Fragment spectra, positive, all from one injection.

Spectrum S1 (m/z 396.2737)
67.0542  7 "C5H7+"
74.0235  11 "C2H4NO2+"
81.0697  11 "C6H9+"
88.0391  36 "C3H6NO2+"
95.0853  10 "C7H11+"
109.1010  6 "C8H13+"
116.0340  18 "C4H6NO3+"
119.0853  4 "C9H11+"
134.0446  100 "C4H8NO4+"
396.2779  16 "C22H38NO5+ precursor"
Annotation: C22H38NO5+; most likely C22H37NO5 as [M+H]+. No structure assigned. RT = 415 s

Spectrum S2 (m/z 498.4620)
72.0806  2
99.0803  3
156.1380  98 "C9H18NO+"
157.1415  5
170.1536  7 "C10H20NO+"
245.0418  3
273.0363  5
326.3044  6 "C20H40NO2+"
481.4351  3
498.4617  100 "C29H60N3O3+ precursor"
Annotation: C29H60N3O3+; most likely C29H59N3O3 as [M+H]+. No structure assigned. RT = 410 s

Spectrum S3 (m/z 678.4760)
57.0701  16 "C4H9+"
71.0854  38 "C5H11+"
85.1010  24 "C6H13+"
87.0439  21 "C4H7O2+"
89.0595  100 "C4H9O2+"
121.0646  14 "C8H9O+"
133.0857  70 "C6H13O3+"
177.1118  22 "C8H17O4+"
247.2051  21 "C17H27O+"
291.2312  28 "C19H31O2+"
Annotation: Composition C35H68NO11+; not identified further. Class: Phenol ethers. RT = 424 s

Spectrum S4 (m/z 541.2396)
289.0675  8 "C13H14NaO6+"
333.0935  14 "C15H18NaO7+"
423.1758  13 "C23H28NaO6+"
465.1870  19 "C25H30NaO7+ (loss of C3H8O2)"
466.1895  3
467.2030  18 "C25H32NaO7+ (loss of C3H6O2)"
497.2133  21 "C26H34NaO8+ (loss of C2H4O)"
498.2166  3
509.2141  4 "C27H34NaO8+ (loss of CH4O)"
541.2398  100 "C28H38NaO9+ precursor"
Annotation: C28H38NaO9+; most likely C28H38O9 as [M+Na]+. No structure assigned. RT = 405 s

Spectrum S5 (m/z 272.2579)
57.0701  8 "C4H9+"
62.0601  100 "C2H8NO+"
71.0854  6 "C5H11+"
81.0698  3
85.1010  4 "C6H13+"
95.0853  5 "C7H11+"
109.1010  3
254.2472  4
255.2313  14 "C16H31O2+ (loss of NH3)"
272.2579  21 "C16H34NO2+ precursor"
Annotation: [M+H]+ of NAE 14:0, C16H33NO2 (rule-based lipid annotation). RT = 401 s

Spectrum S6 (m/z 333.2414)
211.1475  13
213.1632  6 "C16H21+"
223.1475  11
225.1631  8
241.1580  10
259.1685  6 "C17H23O2+ (loss of C4H10O)"
279.2099  13 "C21H27+ (loss of 3 H2O)"
297.2202  13 "C21H29O+ (loss of 2 H2O)"
315.2308  5 "C21H31O2+ (loss of H2O)"
333.2412  100 "C21H33O3+ precursor"
Annotation: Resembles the [M+H-2H2O]+ spectrum of 3alpha,6beta,7beta,12alpha-Tetrahydroxy-5beta-cholan-24-oic Acid (CC(CCC(=O)O)C1CCC2C3C(O)C(O)C4CC(O)CCC4(C)C3CC(O)C12C, m/z 389.2686); the precursor differs by -C3H4O. Ion formula C21H33O3+. The link is tentative. RT = 391 s

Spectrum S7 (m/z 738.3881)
69.0334  8 "C4H5O+"
71.0854  45 "C5H11+"
81.0333  11 "C5H5O+"
97.0282  15 "C5H5O2+"
99.0802  100 "C6H11O+"
109.0282  83 "C6H5O2+"
127.0386  46 "C6H7O3+"
169.0491  12 "C8H9O4+"
243.1221  14 "C12H19O5+"
285.1326  8 "C14H21O6+"
Annotation: C34H60NO16+; most likely C34H56O16 as [M+NH4]+. No structure assigned. RT = 421 s

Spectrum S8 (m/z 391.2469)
81.0697  32 "C6H9+"
95.0853  38 "C7H11+"
109.1010  31 "C8H13+"
121.1009  26
123.0438  48 "C7H7O2+"
135.1165  28 "C10H15+"
149.0230  100 "C8H5O3+"
251.2000  40 "C16H27O2+"
373.2362  32 "C23H33O4+ (loss of H2O)"
391.2467  81 "C23H35O5+ precursor"
Annotation: Composition C23H35O5+; not identified further. RT = 396 s

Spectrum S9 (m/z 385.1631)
91.0540  14 "C7H7+"
105.0697  18 "C8H9+"
147.1165  26 "C11H15+"
209.0439  14 "C10H9O5+"
219.0282  46 "C11H7O5+"
221.0438  19 "C11H9O5+"
237.0387  100 "C11H9O6+"
349.1424  17 "C22H21O4+ (loss of 2 H2O)"
367.1529  73 "C22H23O5+ (loss of H2O)"
385.1628  30 "C22H25O6+ precursor"
Annotation: The ion is best explained as C22H25O6+. RT = 434 s

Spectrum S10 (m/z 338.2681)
60.0445  15 "C2H6NO+"
67.0542  20 "C5H7+"
81.0697  28 "C6H9+"
95.0853  27 "C7H11+"
100.1118  15 "C6H14N+"
109.1009  12 "C8H13+"
123.1165  10 "C9H15+"
238.1796  17 "C14H24NO2+"
296.2576  27 "C18H34NO2+ (loss of C2H2O)"
338.2680  100 "C20H36NO3+ precursor"
Annotation: Composition C20H36NO3+; not identified further. RT = 421 s

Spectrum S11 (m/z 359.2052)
69.0334  7 "C4H5O+"
71.0854  70 "C5H11+"
81.0333  8 "C5H5O+"
85.0282  5 "C4H5O2+"
97.0282  8 "C5H5O2+"
99.0802  100 "C6H11O+"
100.0835  4
109.0282  8 "C6H5O2+"
127.0387  21 "C6H7O3+"
243.1221  7 "C12H19O5+"
Annotation: Composition C18H31O7+; not identified further. RT = 428 s

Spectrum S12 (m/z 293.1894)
69.0698  25 "C5H9+"
195.1163  18 "C15H15+ (loss of C6H10O)"
209.1319  55 "C16H17+ (loss of C5H8O)"
210.1394  48 "C16H18+•"
211.1471  25 "C16H19+ (loss of C5H6O)"
223.1479  38 "C17H19+ (loss of C4H6O)"
250.1707  15 "C19H22+•"
257.0801  38
265.1944  100 "C20H25+ (loss of CO)"
293.1890  34 "C21H25O+ precursor"
Annotation: Best ion formula, uncertain: C21H25O+. RT = 428 s

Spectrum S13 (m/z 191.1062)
57.0336  2 "C3H5O+"
107.0489  10 "C7H7O+ (loss of C5H8O)"
135.0441  2 "C8H7O2+ (loss of C4H8)"
135.0801  51 "C9H11O+ (loss of C3H4O)"
136.0836  3
147.0801  4 "C10H11O+ (loss of C2H4O)"
163.0750  3 "C10H11O2+ (loss of C2H4)"
173.0955  2 "C12H13O+ (loss of H2O)"
174.0546  14
191.1060  100 "C12H15O2+ precursor"
Annotation: Composition C12H15O2+; not identified further. RT = 404 s

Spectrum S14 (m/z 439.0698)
177.0179  10 "C9H5O4+"
179.0335  26 "C9H7O4+"
195.0285  19 "C9H7O5+"
204.9814  100 "C8H7Cl2O2+"
205.0854  7 "C12H13O3+"
205.9882  15 "C8H8Cl2O2+•"
275.0909  7 "C15H15O5+"
353.0333  8 "C17H15Cl2O4+ (loss of C4H6O2)"
383.0073  58 "C17H13Cl2O6+ (loss of C4H8)"
384.0106  7
Annotation: C21H21Cl2O6+; most likely C21H20Cl2O6 as [M+H]+. No structure assigned. RT = 416 s

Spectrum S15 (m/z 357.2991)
69.0699  70 "C5H9+"
81.0698  72 "C6H9+"
83.0854  69 "C6H11+"
95.0854  85 "C7H11+"
97.1010  59 "C7H13+"
121.1010  95
135.1166  81 "C10H15+"
247.2416  85 "C18H31+"
265.2522  100 "C18H33O+ (loss of C3H8O3)"
339.2886  79 "C21H39O3+ (loss of H2O)"
Annotation: Composition C21H41O4+; not identified further. RT = 418 s

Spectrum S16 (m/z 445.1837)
189.0179  21
219.0282  100 "C11H7O5+"
221.0438  25 "C11H9O5+"
223.0594  17 "C11H11O5+"
237.0387  44 "C11H9O6+"
251.0543  59 "C12H11O6+"
301.1062  18 "C17H17O5+"
367.1530  24 "C22H23O5+ (loss of C2H6O3)"
395.1476  34 "C23H23O6+ (loss of CH6O2)"
413.1580  19 "C23H25O7+ (loss of CH4O)"
Annotation: Composition C24H29O8+; not identified further. RT = 403 s

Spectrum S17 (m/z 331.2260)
133.1010  8 "C10H13+"
197.1322  9 "C15H17+"
211.1477  21 "C16H19+"
223.1477  14
239.1426  12
257.1531  9
277.1943  14 "C21H25+ (loss of 3 H2O)"
295.2049  24 "C21H27O+ (loss of 2 H2O)"
313.2153  15 "C21H29O2+ (loss of H2O)"
331.2260  100 "C21H31O3+ precursor"
Annotation: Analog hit: 1beta-Hydroxycholic acid | CC(CCC(=O)O)C1CCC2C3C(O)CC4CC(O)CC(O)C4(C)C3CC(O)C12C | [M+H-2H2O]+ | delta -58.0419 | -C3H6O. Ion formula C21H31O3+. The formula is firmer than the structure. RT = 404 s

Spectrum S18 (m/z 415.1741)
58.0653  14
107.0490  8 "C7H7O+"
119.0854  8 "C9H11+"
121.0647  9 "C8H9O+"
149.0595  15 "C9H9O2+"
175.0387  63 "C10H7O3+"
177.0543  56 "C10H9O3+"
193.0494  12 "C10H9O4+"
203.0336  33 "C11H7O4+"
221.0441  100 "C11H9O5+"
Annotation: Composition C23H27O7+; not identified further. RT = 419 s

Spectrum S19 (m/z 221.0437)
121.0645  9 "C8H9O+ (loss of C3O4)"
135.0438  10 "C8H7O2+ (loss of C3H2O3)"
149.0594  20 "C9H9O2+ (loss of C2O3)"
175.0385  100 "C10H7O3+ (loss of CH2O2)"
177.0542  32 "C10H9O3+ (loss of CO2)"
191.0334  18 "C10H7O4+ (loss of CH2O)"
193.0492  12 "C10H9O4+ (loss of CO)"
203.0334  48 "C11H7O4+ (loss of H2O)"
209.0440  16
221.0438  22 "C11H9O5+ precursor"
Annotation: Composition C11H9O5+; not identified further. Possibly an in-source product of S16. RT = 404 s

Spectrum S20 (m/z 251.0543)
133.0281  7 "C8H5O2+"
165.0543  26 "C9H9O3+ (loss of C3H2O3)"
177.0542  6 "C10H9O3+ (loss of C2H2O3)"
191.0334  10 "C10H7O4+ (loss of C2H4O2)"
193.0492  31 "C10H9O4+ (loss of C2H2O2)"
195.0648  16 "C10H11O4+ (loss of C2O2)"
209.0440  15 "C10H9O5+ (loss of C2H2O)"
223.0596  100 "C11H11O5+ (loss of CO)"
224.0629  6
251.0545  15 "C12H11O6+ precursor"
Annotation: Composition C12H11O6+; not identified further. RT = 435 s

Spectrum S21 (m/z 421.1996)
69.0698  36 "C5H9+"
107.0489  17 "C7H7O+"
121.0646  7 "C8H9O+"
163.1113  11 "C11H15O+"
172.0878  4 "C12H12O+•"
185.0957  8 "C13H13O+"
213.0904  5 "C14H13O2+"
241.0856  4 "C15H13O3+"
349.2151  18 "C24H29O2+ (loss of C2O3)"
421.1997  100 "C26H29O5+ precursor"
Annotation: C26H29O5+; most likely C26H28O5 as [M+H]+. No structure assigned. RT = 429 s

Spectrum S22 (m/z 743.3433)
71.0854  26 "C5H11+"
97.0283  8 "C5H5O2+"
99.0803  39 "C6H11O+"
109.0282  9 "C6H5O2+"
127.0387  17 "C6H7O3+"
306.2784  15
308.2938  9
627.2599  10 "C28H44NaO14+"
683.3223  10 "C32H52NaO14+ (loss of C2H4O2)"
743.3430  100 "C34H56NaO16+ precursor"
Annotation: C34H56NaO16+; most likely C34H56O16 as [M+Na]+. No structure assigned. RT = 403 s

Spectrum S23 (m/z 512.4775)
113.0958  4 "C7H13O+"
170.1535  100 "C10H20NO+"
171.1570  4
326.3043  6 "C20H40NO2+"
494.4667  2
495.4511  3
512.4774  86 "C30H62N3O3+ precursor"
Annotation: Best ion formula, uncertain: C30H62N3O3+. RT = 425 s

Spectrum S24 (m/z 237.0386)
161.0229  8 "C9H5O3+ (loss of C2H4O3)"
163.0385  11 "C9H7O3+ (loss of C2H2O3)"
179.0334  54 "C9H7O4+ (loss of C2H2O2)"
187.0022  10
191.0334  18 "C10H7O4+ (loss of CH2O2)"
197.0804  13
207.0283  8 "C10H7O5+ (loss of CH2O)"
209.0439  22 "C10H9O5+ (loss of CO)"
219.0282  76 "C11H7O5+ (loss of H2O)"
237.0386  100 "C11H9O6+ precursor"
Annotation: Composition C11H9O6+; not identified further. RT = 431 s

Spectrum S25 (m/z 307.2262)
67.0542  14 "C5H7+"
81.0333  22 "C5H5O+"
81.0697  25 "C6H9+"
83.0853  21 "C6H11+"
95.0489  21 "C6H7O+"
109.0646  55 "C7H9O+"
137.0594  100 "C8H9O2+"
165.1270  61 "C11H17O+"
275.1999  19 "C18H27O2+ (loss of CH4O)"
307.2266  58 "C19H31O3+ precursor"
Annotation: Composition C19H31O3+; not identified further. RT = 396 s

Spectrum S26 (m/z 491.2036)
109.1011  6 "C8H13+"
121.1009  6
125.0959  13 "C8H13O+"
127.1115  12 "C8H15O+"
155.1062  6 "C9H15O2+"
269.0780  36 "C14H14NaO4+"
389.1723  6 "C23H26NaO4+"
447.2131  100 "C26H32NaO5+ (loss of CO2)"
448.2165  15
491.2029  87 "C27H32NaO7+ precursor"
Annotation: C27H32NaO7+; most likely C27H32O7 as [M+Na]+. No structure assigned. RT = 399 s

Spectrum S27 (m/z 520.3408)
79.0541  3
105.0697  100 "C8H9+"
106.0730  4
170.1536  3
212.1065  23 "C14H14NO+"
258.1120  5 "C15H16NO3+"
476.3510  13 "C32H46NO2+ (loss of CO2)"
477.3528  2
502.3306  3
520.3408  74 "C33H46NO4+ precursor"
Annotation: Level 4: C33H46NO4+. RT = 435 s

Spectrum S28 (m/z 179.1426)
67.0542  42 "C5H7+"
79.0541  35 "C6H7+"
81.0697  55 "C6H9+ (loss of C6H10O)"
91.0540  26 "C7H7+ (loss of C5H12O)"
93.0697  27 "C7H9+ (loss of C5H10O)"
95.0853  50 "C7H11+ (loss of C5H8O)"
97.0646  25 "C6H9O+ (loss of C6H10)"
119.0853  28 "C9H11+ (loss of C3H8O)"
161.1320  25 "C12H17+ (loss of H2O)"
179.1425  100 "C12H19O+ precursor"
Annotation: Composition C12H19O+; not identified further. RT = 402 s

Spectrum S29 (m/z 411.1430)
69.0699  22 "C5H9+"
173.0958  30 "C12H13O+"
182.1172  47
209.0442  24 "C10H9O5+"
214.1069  67
219.0283  58 "C11H7O5+"
221.0439  29 "C11H9O5+"
237.0388  100 "C11H9O6+"
393.1320  37 "C23H21O6+ (loss of H2O)"
394.2734  19
Annotation: Composition C23H23O7+; not identified further. RT = 418 s

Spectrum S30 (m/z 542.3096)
72.0443  43 "C3H6NO+"
191.0335  13 "C10H7O4+"
200.1643  14 "C11H22NO2+"
262.0705  40 "C13H12NO5+"
304.2626  16 "C20H34NO+"
471.2729  22 "C28H39O6+ (loss of C3H5NO)"
506.2889  17 "C31H40NO5+ (loss of 2 H2O)"
524.2996  100 "C31H42NO6+ (loss of H2O)"
525.3031  17
542.3096  56 "C31H44NO7+ precursor"
Annotation: Best ion formula, uncertain: C31H44NO7+. RT = 432 s

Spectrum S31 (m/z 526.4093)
71.0490  20 "C4H7O+"
109.1010  12 "C8H13+"
125.0959  17 "C8H13O+"
127.1115  100 "C8H15O+"
155.1063  91 "C9H15O2+"
209.1531  11 "C13H21O2+"
249.1844  12 "C16H25O2+"
455.3509  22 "C30H47O3+ (loss of H9NO3)"
473.3614  28 "C30H49O4+ (loss of 2 H2O + NH3)"
491.3718  14 "C30H51O5+ (loss of H2O + NH3)"
Annotation: Composition C30H56NO6+; not identified further. RT = 393 s

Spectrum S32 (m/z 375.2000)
69.0335  21 "C4H5O+"
69.0698  57 "C5H9+"
71.0854  58 "C5H11+"
85.0283  36 "C4H5O2+"
97.0646  38 "C6H9O+"
99.0803  100 "C6H11O+"
121.1010  27
127.0387  79 "C6H7O3+"
223.0598  17
243.1218  23 "C12H19O5+"
Annotation: Composition C18H31O8+; not identified further. RT = 417 s

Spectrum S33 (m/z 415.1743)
107.0489  9 "C7H7O+"
149.0594  14 "C9H9O2+"
175.0386  67 "C10H7O3+"
177.0542  53 "C10H9O3+"
193.0492  12 "C10H9O4+"
203.0335  36 "C11H7O4+"
209.0440  10 "C10H9O5+"
221.0439  100 "C11H9O5+"
397.1631  10 "C23H25O6+ (loss of H2O)"
415.1749  11 "C23H27O7+ precursor"
Annotation: Composition C23H27O7+; not identified further. RT = 397 s

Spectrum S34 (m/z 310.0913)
179.0334  4 "C9H7O4+"
209.0439  4 "C10H9O5+"
219.0282  23 "C11H7O5+ (loss of C3H9NO2)"
223.0595  10 "C11H11O5+ (loss of C3H5NO2)"
237.0387  27 "C11H9O6+ (loss of C3H7NO)"
251.0541  4 "C12H11O6+ (loss of C2H5NO)"
260.0548  3 "C13H10NO5+ (loss of CH6O2)"
278.0651  64 "C13H12NO6+ (loss of CH4O)"
279.0685  5
310.0912  100 "C14H16NO7+ precursor"
Annotation: The ion is best explained as C14H16NO7+. RT = 434 s

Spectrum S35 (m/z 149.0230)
65.0386  2 "C5H5+ (loss of C3O3)"
81.0697  2
93.0333  2 "C6H5O+ (loss of C2O2)"
93.0697  5
105.0333  1 "C7H5O+ (loss of CO2)"
107.0853  3
111.0439  1
121.0282  17 "C7H5O2+ (loss of CO)"
121.1009  2
149.0231  100 "C8H5O3+ precursor"
Annotation: Composition C8H5O3+; not identified further. RT = 417 s

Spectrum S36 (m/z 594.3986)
101.0595  10 "C5H9O2+"
101.0959  7 "C6H13O+"
119.0700  6 "C5H11O3+"
135.0801  91 "C9H11O+"
173.0957  40 "C12H13O+"
175.1113  8 "C12H15O+"
191.1062  10 "C12H15O2+"
253.1428  14 "C14H21O4+"
309.2051  100 "C18H29O4+"
310.2086  11
Annotation: C33H56NO8+; most likely C33H52O8 as [M+NH4]+. No structure assigned. RT = 427 s.
Structure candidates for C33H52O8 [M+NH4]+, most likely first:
- CCCCOCCOCC(O)COc1ccc(C(C)(C)c2ccc(OCC(O)COCCOCCCC)cc2)cc1 (in silico): 21%
- not listed: 79%

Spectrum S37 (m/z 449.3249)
69.0698  92 "C5H9+"
115.0752  32 "C6H11O2+"
119.0853  29 "C9H11+"
121.1010  28
287.2000  100 "C19H27O2+"
305.2103  25 "C19H29O3+"
317.2469  45 "C21H33O2+"
413.3035  33 "C27H41O3+ (loss of 2 H2O)"
431.3146  63 "C27H43O4+ (loss of H2O)"
449.3311  26
Annotation: Composition C27H45O5+; not identified further. RT = 414 s

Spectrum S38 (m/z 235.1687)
57.0700  11 "C4H9+"
93.0697  4 "C7H9+"
107.0853  3 "C8H11+"
121.1009  2
175.0749  1
179.1062  17 "C11H15O2+ (loss of C4H8)"
189.0906  2
191.0698  1
217.0851  4
235.1686  100 "C15H23O2+ precursor"
Annotation: C15H23O2+; most likely C15H22O2 as [M+H]+. No structure assigned. RT = 402 s.
Structure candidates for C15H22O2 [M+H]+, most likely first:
- 3,5-Ditert-butyl-4-hydroxybenzaldehyde, CC(C)(C)c1cc(C=O)cc(C(C)(C)C)c1O: 37%
- 3,5-Di-tert-butylsalicylaldehyde, CC(C)(C)c1cc(C=O)c(O)c(C(C)(C)C)c1: 19%
- 3,5-Di-tert-butylbenzoic acid, CC(C)(C)c1cc(C(=O)O)cc(C(C)(C)C)c1: 4%
- not listed: 40%

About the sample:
Sample origin: Alternaria
Instrument: Q Exactive
Extract: ethyl acetate
Time: 3 weeks
Method: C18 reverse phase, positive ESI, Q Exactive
Material: fungal culture extract
Project: Chemical and Genetic Fungal Diversity
Accession: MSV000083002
